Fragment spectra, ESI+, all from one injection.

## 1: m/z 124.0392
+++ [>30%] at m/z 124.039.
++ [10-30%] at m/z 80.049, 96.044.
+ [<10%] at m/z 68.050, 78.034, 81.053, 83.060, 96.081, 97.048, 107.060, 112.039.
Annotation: Ion formula C6H6NO2+; adduct and structure open. Likely class: Pyridines and derivatives. Elutes at 378 s.
Fragment ions: m/z 68.050 C4H6N+ (C2O2 lost) | m/z 78.034 C5H4N+ (CH2O2 lost) | m/z 80.049 C5H6N+ (CO2 lost) | m/z 96.044 C5H6NO+ (CO lost) | m/z 124.039 precursor

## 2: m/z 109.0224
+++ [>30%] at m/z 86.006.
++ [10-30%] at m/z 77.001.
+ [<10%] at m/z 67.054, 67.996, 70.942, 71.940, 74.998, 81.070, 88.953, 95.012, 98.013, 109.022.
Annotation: Unknown. Elutes at 368 s.

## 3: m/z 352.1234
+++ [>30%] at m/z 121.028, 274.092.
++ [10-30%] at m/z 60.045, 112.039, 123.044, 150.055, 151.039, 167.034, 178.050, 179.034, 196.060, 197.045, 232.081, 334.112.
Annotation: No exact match. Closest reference: Aceneuramic acid, CC(=O)NC(C(O)CC(=O)C(=O)O)C(O)C(O)C(O)CO ([M+H]+ 310.1133), shifted by +42.0106 (+C2H2O). Formula C13H21NO10, [M+H]+. Suggests an acetyl group added. Elutes at 375 s.
Fragment ions: m/z 60.045 C2H6NO+ | m/z 112.039 C5H6NO2+ | m/z 121.028 C7H5O2+ | m/z 123.044 C7H7O2+ | m/z 150.055 C8H8NO2+ | m/z 151.039 C8H7O3+ | m/z 167.034 C8H7O4+ | m/z 178.050 C9H8NO3+ | m/z 179.034 C9H7O4+ | m/z 232.081 C9H14NO6+ | m/z 274.092 C11H16NO7+ (C2H6O3 lost) | m/z 334.112 C13H20NO9+ (H2O lost)

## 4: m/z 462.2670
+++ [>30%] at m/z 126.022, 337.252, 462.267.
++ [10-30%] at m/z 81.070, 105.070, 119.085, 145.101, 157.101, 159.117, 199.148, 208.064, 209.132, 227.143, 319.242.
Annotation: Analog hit: Taurocholic acid | CC(CCC(=O)NCCS(=O)(=O)O)C1CCC2C3C(O)CC4CC(O)CCC4(C)C3CC(O)C12C | [M+H-2H2O]+ | delta -18.0106 | -H2O. Ion formula C26H40NO4S+. The link is tentative. Elutes at 345 s.
Fragment ions: m/z 81.070 C6H9+ | m/z 105.070 C8H9+ | m/z 119.085 C9H11+ | m/z 126.022 C2H8NO3S+ | m/z 145.101 C11H13+ | m/z 157.101 C12H13+ | m/z 159.117 C12H15+ | m/z 199.148 C15H19+ | m/z 208.064 C7H14NO4S+ | m/z 209.132 C16H17+ | m/z 319.242 C24H31+ | m/z 337.252 C24H33O+ | m/z 462.267 precursor

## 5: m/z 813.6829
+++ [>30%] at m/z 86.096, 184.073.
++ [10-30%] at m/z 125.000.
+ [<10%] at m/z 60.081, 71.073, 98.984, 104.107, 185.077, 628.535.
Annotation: sphingomyelin; SM 42:2;O2; C47H93N2O6P; [M+H]+. Elutes at 349 s.
Fragment ions: m/z 60.081 C3H10N+ | m/z 86.096 C5H12N+ | m/z 98.984 H4O4P+ | m/z 125.000 C2H6O4P+ | m/z 184.073 C5H15NO4P+

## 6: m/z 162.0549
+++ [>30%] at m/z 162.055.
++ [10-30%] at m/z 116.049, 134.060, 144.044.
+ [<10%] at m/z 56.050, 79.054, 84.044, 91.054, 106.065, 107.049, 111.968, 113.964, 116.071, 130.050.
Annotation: C9H8NO2+; most likely C9H7NO2 as [M+H]+. No structure assigned. Elutes at 352 s.
Fragment ions: m/z 79.054 C6H7+ (C3HNO2 lost) | m/z 91.054 C7H7+ (C2HNO2 lost) | m/z 106.065 C7H8N+ (C2O2 lost) | m/z 107.049 C7H7O+ (C2HNO lost) | m/z 116.049 C8H6N+ (CH2O2 lost) | m/z 134.060 C8H8NO+ (CO lost) | m/z 144.044 C9H6NO+ (H2O lost) | m/z 162.055 precursor
Structure candidates for C9H7NO2 [M+H]+, most likely first: 2,8-Quinolinediol, O=c1ccc2cccc(O)c2[nH]1 (0.07) | Quinoline-4,8-diol, Oc1ccnc2c(O)cccc12 (0.07) | 3-hydroxy-1H-quinolin-2-one, O=c1[nH]c2ccccc2cc1O (0.04) | 4,6-Dihydroxyquinoline, O=c1cc[nH]c2ccc(O)cc12 (0.04) | 1,5-isoquinolinediol, O=c1[nH]ccc2c(O)cccc12 (0.03) | not listed (0.75)

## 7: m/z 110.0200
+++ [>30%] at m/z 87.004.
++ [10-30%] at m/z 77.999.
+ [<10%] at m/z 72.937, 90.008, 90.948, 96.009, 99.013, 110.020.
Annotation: Not annotated. Elutes at 358 s.

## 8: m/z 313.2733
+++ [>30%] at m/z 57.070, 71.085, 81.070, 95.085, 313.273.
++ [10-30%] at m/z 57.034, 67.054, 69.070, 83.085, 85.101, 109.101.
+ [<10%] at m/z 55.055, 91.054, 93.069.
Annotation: Ion formula C19H37O3+; adduct and structure open. Likely class: Glycerolipids. Elutes at 346 s.
Fragment ions: m/z 55.055 C4H7+ | m/z 57.034 C3H5O+ | m/z 57.070 C4H9+ | m/z 67.054 C5H7+ | m/z 69.070 C5H9+ | m/z 71.085 C5H11+ | m/z 81.070 C6H9+ | m/z 83.085 C6H11+ | m/z 85.101 C6H13+ | m/z 91.054 C7H7+ | m/z 93.069 C7H9+ | m/z 95.085 C7H11+ | m/z 109.101 C8H13+ | m/z 313.273 precursor

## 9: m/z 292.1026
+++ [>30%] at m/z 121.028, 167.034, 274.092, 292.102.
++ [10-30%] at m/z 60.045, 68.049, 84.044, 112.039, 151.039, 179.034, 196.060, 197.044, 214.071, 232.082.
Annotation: Ion formula C11H18NO8+; adduct and structure open. Likely class: Organooxygen compounds. Elutes at 349 s.
Fragment ions: m/z 60.045 C2H6NO+ | m/z 68.049 C4H6N+ | m/z 84.044 C4H6NO+ | m/z 112.039 C5H6NO2+ | m/z 121.028 C7H5O2+ | m/z 151.039 C8H7O3+ | m/z 167.034 C8H7O4+ | m/z 179.034 C9H7O4+ | m/z 196.060 C9H10NO4+ (C2H8O4 lost) | m/z 197.044 C9H9O5+ (C2H9NO3 lost) | m/z 214.071 C9H12NO5+ (C2H6O3 lost) | m/z 232.082 C9H14NO6+ (C2H4O2 lost) | m/z 274.092 C11H16NO7+ (H2O lost) | m/z 292.102 precursor

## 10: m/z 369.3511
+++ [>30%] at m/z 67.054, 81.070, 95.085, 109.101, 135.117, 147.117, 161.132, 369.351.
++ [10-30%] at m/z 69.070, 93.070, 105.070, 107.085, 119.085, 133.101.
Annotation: Ion formula C27H45+; adduct and structure open. Likely class: Steroids and steroid derivatives. Elutes at 375 s.
Fragment ions: m/z 67.054 C5H7+ | m/z 69.070 C5H9+ | m/z 81.070 C6H9+ | m/z 93.070 C7H9+ | m/z 95.085 C7H11+ | m/z 105.070 C8H9+ | m/z 107.085 C8H11+ | m/z 109.101 C8H13+ | m/z 119.085 C9H11+ | m/z 133.101 C10H13+ | m/z 135.117 C10H15+ | m/z 147.117 C11H15+ | m/z 161.132 C12H17+ | m/z 369.351 precursor

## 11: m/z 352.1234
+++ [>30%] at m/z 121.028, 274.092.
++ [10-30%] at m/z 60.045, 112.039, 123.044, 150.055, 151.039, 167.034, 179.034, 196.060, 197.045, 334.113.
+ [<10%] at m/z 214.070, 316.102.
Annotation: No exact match. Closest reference: Aceneuramic acid, CC(=O)NC(C(O)CC(=O)C(=O)O)C(O)C(O)C(O)CO ([M+H]+ 310.1133), shifted by +42.0106 (+C2H2O). Formula C13H21NO10, [M+H]+. The formula is firmer than the structure. Elutes at 352 s.
Fragment ions: m/z 60.045 C2H6NO+ | m/z 112.039 C5H6NO2+ | m/z 121.028 C7H5O2+ | m/z 123.044 C7H7O2+ | m/z 150.055 C8H8NO2+ | m/z 151.039 C8H7O3+ | m/z 167.034 C8H7O4+ | m/z 179.034 C9H7O4+ | m/z 214.070 C9H12NO5+ | m/z 274.092 C11H16NO7+ (C2H6O3 lost) | m/z 316.102 C13H18NO8+ (2 H2O lost) | m/z 334.113 C13H20NO9+ (H2O lost)

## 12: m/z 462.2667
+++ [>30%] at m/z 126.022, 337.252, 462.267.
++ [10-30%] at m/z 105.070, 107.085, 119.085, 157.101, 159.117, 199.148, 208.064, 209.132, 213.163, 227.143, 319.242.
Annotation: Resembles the [M+H-2H2O]+ spectrum of Taurocholic acid (CC(CCC(=O)NCCS(=O)(=O)O)C1CCC2C3C(O)CC4CC(O)CCC4(C)C3CC(O)C12C, m/z 480.2778); the precursor differs by -H2O. That gives C26H40NO4S+. Elutes at 357 s.
Fragment ions: m/z 105.070 C8H9+ | m/z 107.085 C8H11+ | m/z 119.085 C9H11+ | m/z 126.022 C2H8NO3S+ | m/z 157.101 C12H13+ | m/z 159.117 C12H15+ | m/z 199.148 C15H19+ | m/z 208.064 C7H14NO4S+ | m/z 209.132 C16H17+ | m/z 213.163 C16H21+ | m/z 319.242 C24H31+ | m/z 337.252 C24H33O+ | m/z 462.267 precursor

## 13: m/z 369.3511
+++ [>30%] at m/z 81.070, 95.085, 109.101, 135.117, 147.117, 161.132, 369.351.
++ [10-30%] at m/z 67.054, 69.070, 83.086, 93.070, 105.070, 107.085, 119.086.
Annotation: Ion formula C27H45+; adduct and structure open. Likely class: Steroids and steroid derivatives. Elutes at 354 s.
Fragment ions: m/z 67.054 C5H7+ | m/z 69.070 C5H9+ | m/z 81.070 C6H9+ | m/z 83.086 C6H11+ | m/z 93.070 C7H9+ | m/z 95.085 C7H11+ | m/z 105.070 C8H9+ | m/z 107.085 C8H11+ | m/z 109.101 C8H13+ | m/z 119.086 C9H11+ | m/z 135.117 C10H15+ | m/z 147.117 C11H15+ | m/z 161.132 C12H17+ | m/z 369.351 precursor

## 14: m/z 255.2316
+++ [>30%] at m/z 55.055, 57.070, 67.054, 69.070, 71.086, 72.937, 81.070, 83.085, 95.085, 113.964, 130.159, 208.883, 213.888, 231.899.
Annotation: Ion formula C16H31O2+; adduct and structure open. Likely class: Fatty Acyls. Elutes at 355 s.
Fragment ions: m/z 55.055 C4H7+ | m/z 57.070 C4H9+ | m/z 67.054 C5H7+ | m/z 69.070 C5H9+ | m/z 71.086 C5H11+ | m/z 81.070 C6H9+ | m/z 83.085 C6H11+ | m/z 95.085 C7H11+

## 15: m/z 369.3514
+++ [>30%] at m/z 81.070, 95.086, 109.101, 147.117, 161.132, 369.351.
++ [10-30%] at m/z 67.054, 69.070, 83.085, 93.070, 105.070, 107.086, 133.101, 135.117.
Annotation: Ion formula C27H45+; adduct and structure open. Likely class: Steroids and steroid derivatives. Elutes at 365 s.
Fragment ions: m/z 67.054 C5H7+ | m/z 69.070 C5H9+ | m/z 81.070 C6H9+ | m/z 83.085 C6H11+ | m/z 93.070 C7H9+ | m/z 95.086 C7H11+ | m/z 105.070 C8H9+ | m/z 107.086 C8H11+ | m/z 109.101 C8H13+ | m/z 133.101 C10H13+ | m/z 135.117 C10H15+ | m/z 147.117 C11H15+ | m/z 161.132 C12H17+ | m/z 369.351 precursor

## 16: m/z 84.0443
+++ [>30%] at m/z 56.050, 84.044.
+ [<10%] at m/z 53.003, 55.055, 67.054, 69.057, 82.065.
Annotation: Ion formula C4H6NO+; adduct and structure open. May be an in-source fragment. Elutes at 370 s.
Fragment ions: m/z 56.050 C3H6N+ (CO lost) | m/z 84.044 precursor

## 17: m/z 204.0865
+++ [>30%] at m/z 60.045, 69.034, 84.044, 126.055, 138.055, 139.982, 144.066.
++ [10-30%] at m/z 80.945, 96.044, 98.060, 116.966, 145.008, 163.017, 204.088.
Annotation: Ion formula C8H14NO5+; adduct and structure open. Likely class: Organooxygen compounds. Elutes at 374 s.
Fragment ions: m/z 60.045 C2H6NO+ | m/z 69.034 C4H5O+ | m/z 84.044 C4H6NO+ | m/z 96.044 C5H6NO+ | m/z 98.060 C5H8NO+ | m/z 126.055 C6H8NO2+ (C2H6O3 lost) | m/z 138.055 C7H8NO2+ (CH6O3 lost) | m/z 144.066 C6H10NO3+ (C2H4O2 lost) | m/z 204.088 precursor

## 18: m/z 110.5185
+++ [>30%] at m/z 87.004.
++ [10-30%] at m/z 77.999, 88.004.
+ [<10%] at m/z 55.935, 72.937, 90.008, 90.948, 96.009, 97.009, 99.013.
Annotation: Unknown. Elutes at 364 s.

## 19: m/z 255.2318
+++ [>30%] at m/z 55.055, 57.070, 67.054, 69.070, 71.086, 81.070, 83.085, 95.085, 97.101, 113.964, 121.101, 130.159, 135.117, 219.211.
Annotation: Ion formula C16H31O2+; adduct and structure open. Likely class: Fatty Acyls. Elutes at 369 s.
Fragment ions: m/z 55.055 C4H7+ | m/z 57.070 C4H9+ | m/z 67.054 C5H7+ | m/z 69.070 C5H9+ | m/z 71.086 C5H11+ | m/z 81.070 C6H9+ | m/z 83.085 C6H11+ | m/z 95.085 C7H11+ | m/z 97.101 C7H13+ | m/z 121.101 C9H13+ | m/z 135.117 C10H15+ | m/z 219.211 C16H27+ (2 H2O lost)

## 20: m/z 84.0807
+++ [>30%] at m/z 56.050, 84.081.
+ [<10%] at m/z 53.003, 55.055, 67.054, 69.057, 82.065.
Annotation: Ion formula C5H10N+; adduct and structure open. Elutes at 365 s.
Fragment ions: m/z 55.055 C4H7+ (CH3N lost) | m/z 56.050 C3H6N+ (C2H4 lost) | m/z 67.054 C5H7+ (NH3 lost) | m/z 84.081 precursor
Structure candidates, most likely first: Prolinol, OCC1CCCN1 as [M+H-H2O]+ (0.19) | piperidin-3-ol, OC1CCCNC1 as [M+H-H2O]+ (0.10) | Tetrahydropyridine, C1=CNCCC1 as [M+H]+ (0.05) | not listed (0.66)

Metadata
Acquired on: Q Exactive
Method: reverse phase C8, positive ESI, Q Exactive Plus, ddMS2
Run type: blank
Dataset: Mice GIMap Large-Intestine Positive
